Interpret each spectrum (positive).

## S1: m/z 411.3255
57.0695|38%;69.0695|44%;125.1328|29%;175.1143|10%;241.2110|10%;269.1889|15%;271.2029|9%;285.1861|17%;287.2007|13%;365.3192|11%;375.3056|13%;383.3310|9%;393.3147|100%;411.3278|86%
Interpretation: Unassigned. It comes off at 12.9 min.

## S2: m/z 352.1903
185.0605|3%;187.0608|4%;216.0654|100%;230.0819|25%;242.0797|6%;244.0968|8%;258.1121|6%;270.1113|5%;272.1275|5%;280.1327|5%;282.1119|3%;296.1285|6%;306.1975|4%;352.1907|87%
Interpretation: The ion is C22H26NO3+. Estimated probability 0.99. It comes off at 12.9 min.
Fragment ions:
  216.0654 C12H10NO3+ (C10H16 lost)
  242.0797 C14H12NO3+ (C8H14 lost)
  244.0968 C14H14NO3+ (C8H12 lost)
  258.1121 C15H16NO3+ (C7H10 lost)
  270.1113 C16H16NO3+ (C6H10 lost)
  272.1275 C16H18NO3+ (C6H8 lost)
  280.1327 C18H18NO2+ (C4H8O lost)
  296.1285 C18H18NO3+ (C4H8 lost)
  352.1907 C22H26NO3+ (precursor)

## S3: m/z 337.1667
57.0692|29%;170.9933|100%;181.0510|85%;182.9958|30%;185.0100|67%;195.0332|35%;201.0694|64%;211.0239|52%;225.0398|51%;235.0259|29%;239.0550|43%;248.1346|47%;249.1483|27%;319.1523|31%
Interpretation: Unassigned. It comes off at 13.0 min.

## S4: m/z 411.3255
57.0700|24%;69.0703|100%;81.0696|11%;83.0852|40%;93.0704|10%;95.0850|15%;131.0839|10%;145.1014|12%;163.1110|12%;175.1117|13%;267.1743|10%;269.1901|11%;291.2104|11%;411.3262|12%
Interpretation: Tentative composition C28H43O2+. Estimated probability 0.80. It comes off at 12.9 min.
Fragment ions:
  57.0700 C4H9+
  69.0703 C5H9+
  81.0696 C6H9+
  83.0852 C6H11+
  93.0704 C7H9+
  95.0850 C7H11+
  145.1014 C11H13+
  163.1110 C11H15O+
  175.1117 C12H15O+
  267.1743 C19H23O+ (C9H20O lost)
  269.1901 C19H25O+ (C9H18O lost)
  411.3262 C28H43O2+ (precursor)
Chance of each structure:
  3beta-hydroxyergosta-8,14,24(28)-trien-7-one, C=C(CCC(C)C1CC=C2C3=C(CCC21C)C1(C)CCC(O)CC1CC3=O)C(C)C as [M+H]+: 0.15
  C=C(CCC(C)C1CCC(C2=CC(O)C3CC(O)CCC3(C)C2=O)C1(C)CCO)C(C)C as [M+H-2H2O]+: 0.05
  something else: 0.80

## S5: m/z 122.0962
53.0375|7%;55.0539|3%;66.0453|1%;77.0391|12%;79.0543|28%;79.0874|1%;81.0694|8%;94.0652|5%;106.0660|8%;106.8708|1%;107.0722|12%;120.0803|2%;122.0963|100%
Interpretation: Likely formula C8H11N ([M+H]+, ion C8H12N+). Estimated probability 0.98. It comes off at 13.0 min.
Fragment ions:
  55.0539 C4H7+ (C4H5N lost)
  77.0391 C6H5+ (C2H7N lost)
  79.0543 C6H7+ (C2H5N lost)
  81.0694 C6H9+ (C2H3N lost)
  94.0652 C6H8N+ (C2H4 lost)
  107.0722 C7H9N+•
  122.0963 C8H12N+ (precursor)
Chance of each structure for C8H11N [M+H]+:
  2,4,6-Trimethylpyridine, Cc1cc(C)nc(C)c1: 0.48
  2,3,6-trimethylpyridine, Cc1ccc(C)c(C)n1: 0.06
  something else: 0.46

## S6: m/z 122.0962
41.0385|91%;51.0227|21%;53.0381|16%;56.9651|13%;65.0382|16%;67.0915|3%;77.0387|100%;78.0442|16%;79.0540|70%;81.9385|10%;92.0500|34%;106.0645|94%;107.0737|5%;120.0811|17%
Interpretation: Likely formula C8H11N ([M+H]+, ion C8H12N+). Estimated probability 0.97. It comes off at 13.0 min.
Fragment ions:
  41.0385 C3H5+ (C5H7N lost)
  51.0227 C4H3+ (C4H9N lost)
  53.0381 C4H5+ (C4H7N lost)
  65.0382 C5H5+ (C3H7N lost)
  77.0387 C6H5+ (C2H7N lost)
  79.0540 C6H7+ (C2H5N lost)
  92.0500 C6H6N+ (C2H6 lost)
  106.0645 C7H8N+ (CH4 lost)
Chance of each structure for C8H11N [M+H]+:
  2,4,6-Trimethylpyridine, Cc1cc(C)nc(C)c1: 0.28
  2,3,6-trimethylpyridine, Cc1ccc(C)c(C)n1: 0.06
  2,3,5-Trimethylpyridine, Cc1cnc(C)c(C)c1: 0.04
  something else: 0.62

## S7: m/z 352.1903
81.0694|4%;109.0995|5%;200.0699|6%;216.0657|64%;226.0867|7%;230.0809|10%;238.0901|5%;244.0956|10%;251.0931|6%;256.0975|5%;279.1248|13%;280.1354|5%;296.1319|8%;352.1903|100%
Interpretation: The ion is C22H26NO3+. Estimated probability 0.99. It comes off at 13.0 min.
Fragment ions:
  81.0694 C6H9+
  200.0699 C12H10NO2+ (C10H16O lost)
  216.0657 C12H10NO3+ (C10H16 lost)
  226.0867 C14H12NO2+ (C8H14O lost)
  230.0809 C13H12NO3+ (C9H14 lost)
  244.0956 C14H14NO3+ (C8H12 lost)
  256.0975 C15H14NO3+ (C7H12 lost)
  279.1248 C18H17NO2+•
  352.1903 C22H26NO3+ (precursor)

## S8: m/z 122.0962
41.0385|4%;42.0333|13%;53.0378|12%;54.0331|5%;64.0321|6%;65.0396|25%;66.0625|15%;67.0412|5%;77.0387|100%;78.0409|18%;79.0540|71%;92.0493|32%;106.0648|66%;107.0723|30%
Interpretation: Likely formula C8H11N ([M+H]+, ion C8H12N+). Estimated probability 0.97. It comes off at 13.0 min.
Fragment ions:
  41.0385 C3H5+ (C5H7N lost)
  42.0333 C2H4N+ (C6H8 lost)
  53.0378 C4H5+ (C4H7N lost)
  54.0331 C3H4N+ (C5H8 lost)
  77.0387 C6H5+ (C2H7N lost)
  79.0540 C6H7+ (C2H5N lost)
  92.0493 C6H6N+ (C2H6 lost)
  106.0648 C7H8N+ (CH4 lost)
  107.0723 C7H9N+•
Chance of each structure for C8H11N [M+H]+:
  2,4,6-Trimethylpyridine, Cc1cc(C)nc(C)c1: 0.28
  2,3,6-trimethylpyridine, Cc1ccc(C)c(C)n1: 0.06
  2,3,5-Trimethylpyridine, Cc1cnc(C)c(C)c1: 0.04
  something else: 0.62

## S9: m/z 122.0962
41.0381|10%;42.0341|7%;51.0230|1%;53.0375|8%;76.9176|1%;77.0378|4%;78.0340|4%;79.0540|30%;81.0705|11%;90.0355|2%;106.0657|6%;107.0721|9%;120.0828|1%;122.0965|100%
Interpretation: The ion is C8H12N+. Class: Pyridines and derivatives. Estimated probability 1.00. It comes off at 12.9 min.
Fragment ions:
  41.0381 C3H5+ (C5H7N lost)
  42.0341 C2H4N+ (C6H8 lost)
  53.0375 C4H5+ (C4H7N lost)
  77.0378 C6H5+ (C2H7N lost)
  78.0340 C5H4N+ (C3H8 lost)
  79.0540 C6H7+ (C2H5N lost)
  81.0705 C6H9+ (C2H3N lost)
  106.0657 C7H8N+ (CH4 lost)
  107.0721 C7H9N+•
  122.0965 C8H12N+ (precursor)

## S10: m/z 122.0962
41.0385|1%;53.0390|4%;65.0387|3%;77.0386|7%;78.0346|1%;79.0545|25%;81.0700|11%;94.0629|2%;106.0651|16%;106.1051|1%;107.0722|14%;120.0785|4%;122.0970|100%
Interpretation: The ion is C8H12N+. Estimated probability 1.00. It comes off at 13.0 min.
Fragment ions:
  53.0390 C4H5+ (C4H7N lost)
  65.0387 C5H5+ (C3H7N lost)
  77.0386 C6H5+ (C2H7N lost)
  78.0346 C5H4N+ (C3H8 lost)
  79.0545 C6H7+ (C2H5N lost)
  81.0700 C6H9+ (C2H3N lost)
  106.0651 C7H8N+ (CH4 lost)
  107.0722 C7H9N+•
  122.0970 C8H12N+ (precursor)

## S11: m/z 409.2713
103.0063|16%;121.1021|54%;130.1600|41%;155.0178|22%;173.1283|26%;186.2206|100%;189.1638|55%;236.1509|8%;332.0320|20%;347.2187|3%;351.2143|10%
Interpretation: Unassigned. It comes off at 12.9 min.

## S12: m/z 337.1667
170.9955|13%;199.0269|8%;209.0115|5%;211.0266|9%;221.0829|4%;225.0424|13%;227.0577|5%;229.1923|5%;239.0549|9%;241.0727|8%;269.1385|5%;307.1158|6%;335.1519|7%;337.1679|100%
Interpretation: Unknown. It comes off at 12.9 min.

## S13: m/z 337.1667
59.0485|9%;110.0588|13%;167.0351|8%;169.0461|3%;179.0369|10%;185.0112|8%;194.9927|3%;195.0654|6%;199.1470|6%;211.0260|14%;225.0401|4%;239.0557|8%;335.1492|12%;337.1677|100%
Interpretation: Unassigned. It comes off at 13.0 min.

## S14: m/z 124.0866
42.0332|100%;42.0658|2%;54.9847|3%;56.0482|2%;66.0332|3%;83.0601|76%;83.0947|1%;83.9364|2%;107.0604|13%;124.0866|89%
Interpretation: The ion is C6H10N3+. Estimated probability 1.00. It comes off at 13.0 min.
Fragment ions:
  42.0332 C2H4N+ (C4H6N2 lost)
  83.0601 C4H7N2+ (C2H3N lost)
  107.0604 C6H7N2+ (NH3 lost)
  124.0866 C6H10N3+ (precursor)

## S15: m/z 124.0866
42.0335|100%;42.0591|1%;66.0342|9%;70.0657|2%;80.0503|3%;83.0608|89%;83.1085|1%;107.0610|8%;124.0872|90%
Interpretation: The ion is C6H10N3+. Estimated probability 1.00. It comes off at 12.9 min.
Fragment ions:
  42.0335 C2H4N+ (C4H6N2 lost)
  66.0342 C4H4N+ (C2H6N2 lost)
  83.0608 C4H7N2+ (C2H3N lost)
  107.0610 C6H7N2+ (NH3 lost)
  124.0872 C6H10N3+ (precursor)

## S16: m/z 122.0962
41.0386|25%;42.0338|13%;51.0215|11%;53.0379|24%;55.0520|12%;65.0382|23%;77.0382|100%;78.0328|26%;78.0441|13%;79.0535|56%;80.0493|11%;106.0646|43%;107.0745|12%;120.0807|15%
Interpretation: Likely formula C8H11N ([M+H]+, ion C8H12N+). Estimated probability 0.99. It comes off at 13.0 min.
Fragment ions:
  41.0386 C3H5+ (C5H7N lost)
  42.0338 C2H4N+ (C6H8 lost)
  53.0379 C4H5+ (C4H7N lost)
  65.0382 C5H5+ (C3H7N lost)
  77.0382 C6H5+ (C2H7N lost)
  78.0328 C5H4N+ (C3H8 lost)
  79.0535 C6H7+ (C2H5N lost)
  80.0493 C5H6N+ (C3H6 lost)
  106.0646 C7H8N+ (CH4 lost)
Chance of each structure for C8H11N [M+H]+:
  2,4,6-Trimethylpyridine, Cc1cc(C)nc(C)c1: 0.28
  2,3,6-trimethylpyridine, Cc1ccc(C)c(C)n1: 0.06
  2,3,5-Trimethylpyridine, Cc1cnc(C)c(C)c1: 0.04
  something else: 0.62

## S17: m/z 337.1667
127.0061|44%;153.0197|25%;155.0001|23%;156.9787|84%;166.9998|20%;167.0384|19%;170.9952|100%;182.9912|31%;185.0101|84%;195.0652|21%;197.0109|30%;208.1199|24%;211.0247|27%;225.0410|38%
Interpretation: No confident match or formula. It comes off at 13.0 min.

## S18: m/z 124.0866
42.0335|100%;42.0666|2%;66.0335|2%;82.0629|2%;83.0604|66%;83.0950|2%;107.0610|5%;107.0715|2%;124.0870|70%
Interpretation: The ion is C6H10N3+. Estimated probability 0.98. It comes off at 13.0 min.
Fragment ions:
  42.0335 C2H4N+ (C4H6N2 lost)
  83.0604 C4H7N2+ (C2H3N lost)
  107.0610 C6H7N2+ (NH3 lost)
  124.0870 C6H10N3+ (precursor)

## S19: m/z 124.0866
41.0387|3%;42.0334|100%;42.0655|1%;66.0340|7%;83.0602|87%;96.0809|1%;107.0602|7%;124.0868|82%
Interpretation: The ion is C6H10N3+. Estimated probability 0.98. It comes off at 12.9 min.
Fragment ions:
  42.0334 C2H4N+ (C4H6N2 lost)
  66.0340 C4H4N+ (C2H6N2 lost)
  83.0602 C4H7N2+ (C2H3N lost)
  107.0602 C6H7N2+ (NH3 lost)
  124.0868 C6H10N3+ (precursor)

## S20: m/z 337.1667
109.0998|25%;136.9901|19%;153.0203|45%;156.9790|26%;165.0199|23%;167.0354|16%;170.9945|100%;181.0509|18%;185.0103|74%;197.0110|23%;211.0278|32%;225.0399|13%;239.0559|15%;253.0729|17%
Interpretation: Unknown. It comes off at 12.9 min.

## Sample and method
Sample origin: Aspergillus section Flavi
Acquired on: Agilent Quadrupole Time-of-Flight LC/MS
Study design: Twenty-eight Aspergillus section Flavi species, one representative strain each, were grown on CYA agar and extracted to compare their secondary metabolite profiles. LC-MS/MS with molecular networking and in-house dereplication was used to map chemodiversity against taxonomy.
Material: agar culture plugs
Medium: Czapek yeast agar (CYA)
Time: 7 days
Extract: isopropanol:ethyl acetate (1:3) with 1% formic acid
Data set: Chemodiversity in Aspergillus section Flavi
